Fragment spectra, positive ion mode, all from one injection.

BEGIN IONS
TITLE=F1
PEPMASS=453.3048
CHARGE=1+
453.3070 100 C21H42N4NaO5+ precursor
403.2421 2
368.2717 3
367.3100 2
367.2683 33 C17H36N4NaO3+
353.2121 2
302.8600 1
281.2316 11 C13H30N4NaO+
251.1369 10 C11H20N2NaO3+
235.0969 2
225.1590 6 C12H21N2O2+
219.2668 1
210.1869 7
200.9372 1
198.1855 13 C12H24NO+
173.1332 1
140.0691 2
139.1211 2 C6H16N2Na+
125.0966 2 C8H13O+
123.1170 1 C9H15+
123.0806 1 C8H11O+
121.1010 2 C9H13+
115.0760 2 C6H11O2+
111.0813 1
107.0860 2 C8H11+
101.0600 2 C5H9O2+
95.0857 2 C7H11+
89.0597 5
87.0443 1 C4H7O2+
84.0684 1
83.0857 2 C6H11+
81.0704 2 C6H9+
71.0859 2 C5H11+
69.0704 2 C5H9+
59.0499 3 C3H7O+
57.0341 2 C3H5O+
END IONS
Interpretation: Likely formula C21H42N4O5 ([M+Na]+, ion C21H42N4NaO5+). Another ion of the same compound would help confirm this. Elutes at 3.5 min.

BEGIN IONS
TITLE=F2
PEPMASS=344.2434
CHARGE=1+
309.2056 36 C18H29O4+
292.1982 10
291.1951 100 C18H27O3+
274.1883 7
273.1847 69 C18H25O2+
263.2007 31 C17H27O2+
255.1743 17 C18H23O+
245.1902 12 C17H25O+
240.2323 10
237.1642 5
227.1799 13 C17H23+
207.1384 6
198.1489 6
193.1225 9
189.1274 6 C13H17O+
175.1120 10 C12H15O+
171.1168 8
163.1123 6
161.0964 6 C11H13O+
159.1169 7 C12H15+
149.0967 6 C10H13O+
147.1170 8
145.1015 6 C11H13+
135.1169 23 C10H15+
133.1014 9 C10H13+
131.0860 7 C10H11+
121.1013 28 C9H13+
119.0855 6 C9H11+
109.1013 11 C8H13+
107.0857 11 C8H11+
95.0856 16 C7H11+
93.0699 13 C7H9+
83.0859 7
81.0701 17 C6H9+
79.0543 8 C6H7+
67.0546 11 C5H7+
END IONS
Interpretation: Level 3: related to the [M+NH4]+ ion of alprostadil, CCCCCC(O)C=CC1C(O)CC(=O)C1CCCCCCC(=O)O, with -C2H4 (-28.0313 Da). (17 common, 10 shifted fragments) Ion C18H34NO5+, neutral C18H30O5. Treat the relationship as a lead only. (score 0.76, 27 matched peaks). Elutes at 3.5 min.

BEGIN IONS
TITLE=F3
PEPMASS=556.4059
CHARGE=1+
447.3452 5
329.2434 3
233.1751 4 C12H25O4+
227.1283 2
177.1118 3
175.1330 14 C9H19O3+
173.1173 2
169.1591 5 C11H21O+
133.0861 8 C6H13O3+
125.0960 2
118.0941 1
117.0911 36 C6H13O2+
116.0788 2
115.0754 59 C6H11O2+
103.0391 2
101.0962 2
101.0599 3
99.0803 4
97.0649 11 C6H9O+
89.0598 14 C4H9O2+
87.0806 2
87.0442 6 C4H7O2+
83.0857 2
80.0546 2
75.0443 2
73.0287 3
69.0702 3
59.0496 100 C3H7O+
57.0340 12 C3H5O+
END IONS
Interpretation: Likely formula C27H54O10 ([M+NH4]+, ion C27H58NO10+). Elutes at 3.6 min.
Chance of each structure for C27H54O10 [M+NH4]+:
- 0.11 CC(O)COC(C)COC(C)COC(C)COC(C)COC(C)COC(C)COC(C)COCC1CO1 (in silico)
- 0.03 CC(CO)OCC(C)OCC(C)OCC(C)OCC(C)OCC(C)OCC(C)OCC(C)OCC1CO1 (in silico)
- 0.86 none of these

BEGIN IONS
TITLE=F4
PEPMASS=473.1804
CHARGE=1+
455.1708 15 C25H27O8+
438.1633 4
437.1595 29 C25H25O7+
413.1605 14 C23H25O7+
412.1859 6
411.1806 42 C24H27O6+
396.1529 11
395.1492 100 C23H23O6+
393.1706 13 C24H25O5+
369.1696 26 C22H25O5+
369.0999 7
367.1539 5 C22H23O5+
357.1337 7 C20H21O6+
355.1182 25 C20H19O6+
354.1111 7
341.1766 7 C21H25O4+
331.1173 16 C18H19O6+
299.0549 8 C16H11O6+
285.1113 2
285.0416 6
233.0806 4
205.0860 4
177.0912 7 C11H13O2+
163.0391 4
137.0232 2
133.0858 5 C6H13O3+
123.0439 5 C7H7O2+
119.0852 3
109.1014 5 C8H13+
107.0855 5 C8H11+
101.0597 5 C5H9O2+
95.0855 5 C7H11+
89.0597 5 C4H9O2+
83.0492 5 C5H7O+
81.0701 4 C6H9+
57.0704 4
END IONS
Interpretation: Likely formula C25H28O9 ([M+H]+, ion C25H29O9+). Elutes at 3.6 min.
Chance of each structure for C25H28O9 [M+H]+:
- 0.13 CCCCCc1c2c(cc(O)c1C(=O)O)OC(=O)c1c(cc(OC)cc1C(=O)CCC(C)O)O2 (in silico)
- 0.87 none of these

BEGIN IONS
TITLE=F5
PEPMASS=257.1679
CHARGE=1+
257.1684 14 C13H25N2OS+ precursor
240.1416 14 C13H22NOS+
222.1310 6 C13H20NS+
213.1508 2
212.2377 5
212.1469 44 C12H22NS+
211.1700 2
185.1361 15 C11H21S+
181.1583 4 C12H21O+
163.1481 11 C12H19+
157.1046 2
143.0891 2
129.0730 3
128.0531 2
121.1012 7 C9H13+
115.0575 4
111.1169 23 C8H15+
111.0806 1
109.1016 2
107.0858 5 C8H11+
101.0423 5 C5H9S+
98.1044 3
97.1013 100 C7H13+
97.0647 2
95.0856 11 C7H11+
93.0700 3
87.0264 6 C4H7S+
85.1013 2
85.0649 1
83.0857 62 C6H11+
81.0701 12 C6H9+
71.0858 17 C5H11+
69.0702 36 C5H9+
67.0546 5 C5H7+
57.0704 12 C4H9+
55.0547 27 C4H7+
END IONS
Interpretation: The ion is C13H25N2OS+. Elutes at 3.7 min.

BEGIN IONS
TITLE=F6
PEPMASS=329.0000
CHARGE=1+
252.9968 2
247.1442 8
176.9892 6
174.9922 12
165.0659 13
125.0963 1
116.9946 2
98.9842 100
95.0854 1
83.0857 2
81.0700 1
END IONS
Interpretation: No confident match or formula. Elutes at 3.7 min.

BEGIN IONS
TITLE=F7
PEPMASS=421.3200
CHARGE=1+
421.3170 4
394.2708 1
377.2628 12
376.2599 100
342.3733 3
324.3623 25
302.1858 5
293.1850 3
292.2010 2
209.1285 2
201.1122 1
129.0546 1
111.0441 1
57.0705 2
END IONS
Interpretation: No confident match or formula. Elutes at 3.7 min.

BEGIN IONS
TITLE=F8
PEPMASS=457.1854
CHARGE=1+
439.1767 3
415.1750 10 C23H27O7+
414.2001 3
413.1961 22 C24H29O6+
398.1684 13
397.1649 100 C23H25O6+
396.1902 2
395.1858 12 C24H27O5+
372.1899 3
371.1859 28 C22H27O5+
369.0976 7 C20H17O7+
357.1335 19 C20H21O6+
356.1263 11 C20H20O6+•
353.1761 2
343.1903 9 C21H27O4+
343.1210 3
339.1226 3
325.1805 2
325.1070 4
311.1275 2
288.1339 2
287.1272 10 C17H19O4+
269.1169 2
235.0960 2
177.0907 2
137.0237 4
121.1014 1
107.0854 2
101.0597 1
95.0857 4
93.0700 1
89.0596 2
85.0649 9 C5H9O+
81.0702 2
59.0496 1
57.0704 11 C4H9+
END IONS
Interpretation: The ion is C25H29O8+. Elutes at 3.8 min.

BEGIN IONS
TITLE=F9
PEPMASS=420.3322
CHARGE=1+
209.1904 6 C14H25O+
196.1267 3
195.1230 89 C8H19O5+
193.1225 6 C12H17O2+
192.1836 2
191.1796 35 C14H23+
177.1124 6
153.1276 16 C10H17O+
151.0967 13 C6H15O4+
149.1327 11 C11H17+
148.9772 3
137.1327 2
136.1204 4
135.1170 100 C10H15+
135.0812 3
133.0861 25
125.0963 6 C8H13O+
123.1169 3
121.1013 23 C9H13+
119.0857 5 C9H11+
111.0806 3
109.1013 20 C8H13+
107.0856 27 C8H11+
107.0705 7 C4H11O3+
97.1013 4
97.0650 8 C6H9O+
95.0856 31 C7H11+
93.0700 12 C7H9+
89.0599 48
83.0857 17 C6H11+
81.0702 4 C6H9+
69.0703 9 C5H9+
67.0546 3
59.0497 5 C3H7O+
57.0704 8 C4H9+
55.0548 4
END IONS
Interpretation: Likely formula C22H42O6 ([M+NH4]+, ion C22H46NO6+). Elutes at 3.9 min.

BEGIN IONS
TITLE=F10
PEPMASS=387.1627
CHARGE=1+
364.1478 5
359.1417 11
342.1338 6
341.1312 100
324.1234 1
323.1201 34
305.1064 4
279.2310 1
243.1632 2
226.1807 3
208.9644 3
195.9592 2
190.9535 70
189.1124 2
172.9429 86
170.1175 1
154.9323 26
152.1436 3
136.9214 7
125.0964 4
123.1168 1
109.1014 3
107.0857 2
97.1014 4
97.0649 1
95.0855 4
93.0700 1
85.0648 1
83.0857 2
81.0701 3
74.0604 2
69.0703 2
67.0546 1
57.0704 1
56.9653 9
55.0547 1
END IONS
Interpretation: Unknown. Elutes at 3.9 min.

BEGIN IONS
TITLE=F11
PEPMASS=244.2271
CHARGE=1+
244.2270 13 C14H30NO2+ precursor
228.2040 1
227.2003 12 C14H27O2+
226.2170 2 C14H28NO+
226.1806 1
202.0864 5
183.1748 2 C12H23O+
123.1172 1
109.1015 5 C8H13+
99.0807 2
97.1014 1
95.0855 7 C7H11+
85.1015 3
83.0858 2
81.0703 2 C6H9+
71.0859 8 C5H11+
69.0702 1
67.0546 1 C5H7+
63.0640 1
62.0605 100 C2H8NO+
57.0704 10 C4H9+
END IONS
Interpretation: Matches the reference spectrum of N-lauroylethanolamine. Formula C14H29NO2, ion [M+H]+, structure C(C)CCCCCCCCCC(=O)NCCO. Shorthand NAE 12:0. Branching and double-bond position are not determined by this spectrum. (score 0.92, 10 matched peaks). Elutes at 4.0 min.

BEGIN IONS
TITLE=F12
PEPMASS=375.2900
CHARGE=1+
357.2797 100 C24H37O2+
340.3577 49
339.3462 23
339.2704 23
338.3413 45
284.2945 21
226.2170 67
187.1331 18 C10H19O3+
177.1277 18 C12H17O+
175.1481 17 C13H19+
173.1174 41 C9H17O3+
161.1327 19 C12H17+
149.1330 23 C11H17+
147.1170 22 C11H15+
135.1171 44 C10H15+
133.1017 22 C10H13+
129.0546 23 C6H9O3+
125.0963 23 C8H13O+
121.1015 28 C9H13+
119.0857 25 C9H11+
111.0442 23 C6H7O2+
109.1013 45 C8H13+
107.0858 29 C8H11+
101.0598 20 C5H9O2+
97.1011 22 C7H13+
95.0856 54 C7H11+
93.0701 25 C7H9+
91.0543 45 C7H7+
83.0856 22 C6H11+
81.0701 48 C6H9+
71.0858 16 C5H11+
71.0495 28 C4H7O+
69.0703 23 C5H9+
67.0546 18 C5H7+
58.0657 16
55.0548 15 C4H7+
END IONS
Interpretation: The ion is C24H39O3+. Elutes at 4.0 min.

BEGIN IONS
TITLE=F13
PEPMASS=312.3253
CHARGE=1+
312.3254 55 C20H42NO+ precursor
295.2263 10
294.2148 7
293.2107 7
277.2160 9
186.2217 12 C12H28N+
158.1905 5 C10H24N+
156.1465 2
155.1431 38 C10H19O+
147.1164 1
135.1170 2
128.1151 4
127.1118 100 C8H15O+
121.1011 2
119.0854 1
113.0959 3
109.1012 3
109.0647 2
107.0856 2
97.1012 2
95.0856 7 C7H11+
93.0698 2
85.1013 3
85.0649 10 C5H9O+
83.0857 3
81.0701 5 C6H9+
79.0543 1
71.0857 2
71.0495 8 C4H7O+
69.0702 3
67.0545 3
57.0703 7 C4H9+
55.0548 2
END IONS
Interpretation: The ion is C20H42NO+. Elutes at 4.1 min.

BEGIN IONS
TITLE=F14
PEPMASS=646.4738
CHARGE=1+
629.4496 1 C31H65O12+
447.3473 3
283.1751 1 C12H27O7+
259.2267 4 C15H31O3+
221.1386 3 C10H21O5+
215.2007 6 C13H27O2+
177.1123 16 C8H17O4+
175.0967 2 C8H15O4+
171.1744 3
161.1173 2 C8H17O3+
135.1018 1 C6H15O3+
134.0894 1
133.0860 50 C6H13O3+
131.0706 3 C6H11O3+
127.1481 4 C9H19+
117.0910 8 C6H13O2+
107.0702 2 C4H11O3+
101.0597 3 C5H9O2+
90.0631 2
89.0598 100 C4H9O2+
87.0441 9 C4H7O2+
85.1013 21 C6H13+
83.0857 1 C6H11+
73.0651 9 C4H9O+
71.0858 31 C5H11+
69.0702 3 C5H9+
59.0496 3
57.0704 13 C4H9+
END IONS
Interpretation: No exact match. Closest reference: Polidocanol, CCCCCCCCCCCCOCCOCCOCCOCCOCCOCCOCCOCCOCCO ([M+NH4]+ 600.4681), shifted by +46.0055 (+CH2O2). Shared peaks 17, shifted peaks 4. That gives C31H64O12 ([M+NH4]+). The scaffold is a hypothesis. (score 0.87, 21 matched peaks). Elutes at 4.1 min.

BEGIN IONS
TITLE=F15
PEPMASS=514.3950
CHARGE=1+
514.3942 1 C25H56NO9+ precursor
497.3694 6 C25H53O9+
447.3464 2
371.2278 5 C16H35O9+
327.2015 1
285.2283 1
283.1748 2
259.2266 4
221.1387 2
215.2010 7 C13H27O2+
177.1123 16 C8H17O4+
171.1744 3
143.1180 5
135.1012 1
134.0893 1
133.0860 50 C6H13O3+
131.0703 2
127.1482 4
117.0911 6 C6H13O2+
107.0705 2
101.0599 2
90.0630 2
89.0598 100 C4H9O2+
87.0442 5 C4H7O2+
85.1013 20 C6H13+
83.0857 1
73.0651 5 C4H9O+
71.0859 32 C5H11+
69.0702 3
59.0496 2
57.0704 13 C4H9+
END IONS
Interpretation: Likely formula C25H52O9 ([M+NH4]+, ion C25H56NO9+). Class: Organooxygen compounds. Elutes at 4.1 min.
Chance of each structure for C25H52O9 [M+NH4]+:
- 0.46 CCCCCCCCCOCCOCCOCCOCCOCCOCCOCCOCCO
- 0.03 CC(C)CCCCCCOCCOCCOCCOCCOCCOCCOCCOCCO (in silico)
- 0.51 none of these

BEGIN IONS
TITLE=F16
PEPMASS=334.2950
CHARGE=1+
299.2576 82 C18H35O3+
281.2472 62 C18H33O2+
278.0497 21
263.2367 63 C18H31O+
253.2520 16
245.2264 66 C18H29+
201.1644 22
179.1434 21
175.1484 16
161.1330 23
155.1433 40
151.1118 17
149.1326 17
147.1167 26
141.1275 33
137.1328 17
135.1168 22
133.1015 30
125.1326 19
123.1168 43
121.1013 23
119.0857 19
111.1169 56
109.1012 59 C8H13+
107.0854 25
97.1013 100 C7H13+
95.0856 71 C7H11+
89.0599 21
85.1014 28
83.0857 93 C6H11+
81.0701 88 C6H9+
71.0858 65 C5H11+
69.0702 76 C5H9+
67.0547 29 C5H7+
57.0704 65 C4H9+
55.0547 21 C4H7+
END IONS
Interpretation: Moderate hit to 9,10-Dihydroxystearic acid, CCCCCCCCC(O)C(O)CCCCCCCC(=O)O; C18H36O4 as [M+NH4]+. The formula is firmer than the structure. Chain, branch and double-bond positions are not determined. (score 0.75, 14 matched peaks). Elutes at 4.1 min.

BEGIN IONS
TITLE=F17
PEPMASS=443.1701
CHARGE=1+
443.1703 66 C24H27O8+ precursor
426.1628 7
425.1596 60 C24H25O7+
408.1528 11
407.1492 96 C24H23O6+
402.1625 2
401.1598 17 C22H25O7+
399.1801 17 C23H27O6+
384.1523 11
383.1491 100 C22H23O6+
381.1698 13 C23H25O5+
379.1543 3
365.1386 12 C22H21O5+
357.1700 18 C21H25O5+
355.0814 19 C19H15O7+
343.1182 13 C19H19O6+
342.1108 4
340.3204 5
337.0698 3
329.1729 5
329.1017 3
297.1123 5 C18H17O4+
279.1013 3
273.1119 3
255.1014 2
241.0496 6 C14H9O4+
187.0753 3
147.1169 3
137.0238 2
119.0857 4
95.0855 3
85.0649 6 C5H9O+
81.0701 3
71.0860 3
59.0496 3
57.0704 11 C4H9+
END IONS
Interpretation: The ion is C24H27O8+. Elutes at 4.2 min.

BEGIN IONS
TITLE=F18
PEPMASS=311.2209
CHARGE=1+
294.2140 8
293.2108 100 C18H29O3+
279.2309 8
275.2006 7 C18H27O2+
261.2212 3
247.2053 3
243.2102 2
167.9938 3
165.1272 3 C11H17O+
147.1172 5 C11H15+
145.1011 3 C11H13+
137.1326 2 C10H17+
135.1170 4 C10H15+
133.1011 4 C10H13+
131.0854 3 C10H11+
127.1117 3
125.0963 5
123.1169 3 C9H15+
121.1013 5 C9H13+
119.0856 3 C9H11+
109.1012 8 C8H13+
107.0855 6 C8H11+
105.0698 4 C8H9+
99.0805 9 C6H11O+
97.1013 7 C7H13+
95.0856 17 C7H11+
93.0698 5 C7H9+
83.0856 6 C6H11+
81.0701 15 C6H9+
79.0542 4 C6H7+
73.0286 3
71.0859 11 C5H11+
69.0703 6 C5H9+
67.0546 9 C5H7+
57.0703 5 C4H9+
55.0548 3 C4H7+
END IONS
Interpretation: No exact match. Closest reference: FA 18:1;O2 ([M+H-H2O]+ 297.2424), shifted by +13.9793 (+O -H2). (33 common, 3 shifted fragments) Ion formula C18H31O4+. Reads as CH2 oxidized to a carbonyl. The formula is firmer than the structure. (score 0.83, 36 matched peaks). Elutes at 4.2 min.

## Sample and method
Source given for the study: environmental samples
MS platform: Q Exactive
Preparation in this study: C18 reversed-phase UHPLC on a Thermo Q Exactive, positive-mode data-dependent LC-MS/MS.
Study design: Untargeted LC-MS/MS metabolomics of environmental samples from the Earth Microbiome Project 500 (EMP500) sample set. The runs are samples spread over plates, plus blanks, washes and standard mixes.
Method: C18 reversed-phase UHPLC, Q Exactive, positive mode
Project: EMP 500 Metabolomics
